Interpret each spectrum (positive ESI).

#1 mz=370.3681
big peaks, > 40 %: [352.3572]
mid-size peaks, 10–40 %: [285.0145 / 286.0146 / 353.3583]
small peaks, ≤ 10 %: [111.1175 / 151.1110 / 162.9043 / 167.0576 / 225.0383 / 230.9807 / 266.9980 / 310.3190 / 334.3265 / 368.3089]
Ion formula C23H48NO2+; adduct and structure open. Confidence 0.96. Observed at 8.3 min.
Peaks: 111.1175: C8H15+; 151.1110: C10H15O+; 352.3572: C23H46NO+ loss of H2O

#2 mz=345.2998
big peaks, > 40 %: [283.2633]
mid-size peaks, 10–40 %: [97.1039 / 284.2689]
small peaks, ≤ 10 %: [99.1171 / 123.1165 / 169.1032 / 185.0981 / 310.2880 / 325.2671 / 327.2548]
Ion formula C20H41O4+; adduct and structure open. Confidence 0.93. Observed at 7.6 min.
Peaks: 99.1171: C7H15+; 123.1165: C9H15+; 283.2633: C18H35O2+ loss of C2H6O2
Candidates for C20H40O4 [M+H]+, with the chance of each: 2-(2-hydroxyethoxy)ethyl hexadecanoate, CCCCCCCCCCCCCCCC(=O)OCCOCCO (0.39); 14-(1-hydroxyethoxy)-3,3,14-trimethylpentadecanoic acid, CC(O)OC(C)(C)CCCCCCCCCCC(C)(C)CC(=O)O (0.21); 2-(2-hydroxyethoxy)ethyl 2-hexyldecanoate, CCCCCCCCC(CCCCCC)C(=O)OCCOCCO (0.03); none of these (0.37)

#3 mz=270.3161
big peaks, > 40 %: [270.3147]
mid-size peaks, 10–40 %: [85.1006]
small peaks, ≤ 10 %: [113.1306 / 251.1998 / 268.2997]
Ion formula C18H40N+; adduct and structure open. Likely class: Organonitrogen compounds. Confidence 1.00. Observed at 7.7 min.
Peaks: 85.1006: C6H13+; 270.3147: C18H40N+ precursor

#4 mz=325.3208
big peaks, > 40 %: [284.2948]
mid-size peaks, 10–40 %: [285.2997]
Ion formula C20H41N2O+; adduct and structure open. Confidence 0.97. Observed at 8.5 min.
Peaks: 284.2948: C18H38NO+ loss of C2H3N

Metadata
Source: Homo sapiens
Instrument: maXis
Study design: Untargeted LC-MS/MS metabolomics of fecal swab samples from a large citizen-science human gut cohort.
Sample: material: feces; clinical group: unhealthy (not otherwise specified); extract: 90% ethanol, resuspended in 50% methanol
Data set: AmericanGut3K dataset
Tags: Fecal
